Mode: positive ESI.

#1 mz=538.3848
strong (>30%): 210.052 [C6H13NO5P+] 154.029 184.075 [C12H10NO+] 228.059 306.317 [C21H40N+]
medium (5-30%): 478.326 [C24H49NO6P+] 324.324 [C21H42NO+] 104.107 [C5H14NO+] 294.310 136.015 [C3H7NO3P+] 538.393 307.317 535.369 404.293 [C21H43NO4P+] 155.003 185.080 229.068 95.092
Interpretation: [M+H]+ of LPC 19:0, C27H56NO7P (rule-based lipid annotation). Branching and the place of the chain on the backbone are not determined. RT 6.7 min.

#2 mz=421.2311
strong (>30%): 421.232 [C18H39NaO7P+ (precursor)] 146.983 [C4H4O4P+] 321.139 221.055
medium (5-30%): 203.045 419.281 141.088 [C6H14NaO2+] 322.148 241.175 222.050
weak (<5%): 164.995 377.204 [C16H35NaO6P+] 149.023 329.288 247.075 419.160 419.222 295.138
Interpretation: The ion is C18H39NaO7P+. RT 6.2 min.

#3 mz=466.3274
strong (>30%): 294.315 [C20H40N+]
medium (5-30%): 312.324 [C20H42NO+] 295.320 464.309 463.309 313.325 392.294 [C20H43NO4P+] 393.289 464.193 448.320 [C23H47NO5P+] 237.147 [C14H21O3+] 463.219 386.231
weak (<5%): 335.140 385.198 365.198 448.259 464.248
Interpretation: C23H49NO6P+; most likely C23H48NO6P as [M+H]+. No structure assigned. RT 6.5 min.
Structure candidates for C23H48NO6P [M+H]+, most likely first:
- 0.09 CCCCCCCCC=CCCCCCCCCNCCOP(=O)(O)OCC(O)CO (in silico)
- 0.91 other

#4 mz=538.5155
strong (>30%): 264.268 [C18H34N+]
medium (5-30%): 265.274 252.265 282.275 283.281
weak (<5%): 95.088 264.188 253.276 266.276 256.264 [C16H34NO+]
Interpretation: Lipid Cer 18:1;O2/16:0 (C34H67NO3, [M+H]+), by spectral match. Double-bond positions are not determined. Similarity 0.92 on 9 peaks. RT 9.4 min.

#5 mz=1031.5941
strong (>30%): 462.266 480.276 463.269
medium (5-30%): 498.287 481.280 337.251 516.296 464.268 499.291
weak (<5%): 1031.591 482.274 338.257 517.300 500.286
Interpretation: The ion is C52H91N2O14S2+. Class: Steroids and steroid derivatives. RT 4.3 min.
Structure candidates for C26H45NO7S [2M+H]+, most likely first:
- 0.30 Taurocholic acid, CC(CCC(=O)NCCS(=O)(=O)O)C1CCC2C3C(O)CC4CC(O)CCC4(C)C3CC(O)C12C
- 0.03 CC1CC(O)CC2CC(O)C3C(CC(O)C4(C)C(C(C)CCC(=O)NCCS(=O)(=O)O)CCC34)C12
- 0.67 other

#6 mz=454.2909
strong (>30%): 313.272 [C19H37O3+]
medium (5-30%): 314.276 282.272
weak (<5%): 283.284 184.076 155.004 123.108 198.059 239.238 257.249 98.984
Interpretation: Lipid: LPE 16:0 (C21H44NO7P, [M+H]+). RT 5.8 min.

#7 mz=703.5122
strong (>30%): 363.248 [C20H36NaO4+]
medium (5-30%): 364.252 251.125 [C12H20NaO4+]
weak (<5%): 361.305 [C22H42NaO2+] 365.263 138.999 363.163 252.130
Interpretation: The ion is C40H72NaO8+. RT 7.8 min.

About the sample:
Source given for the study: animalia
Mass spectrometer: maXis
Preparation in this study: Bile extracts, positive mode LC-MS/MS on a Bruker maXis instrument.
Method: positive mode LC-MS/MS, maXis
Material: bile
Study: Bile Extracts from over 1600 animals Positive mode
Keywords: Bile Acids, Animals, Bile Salts
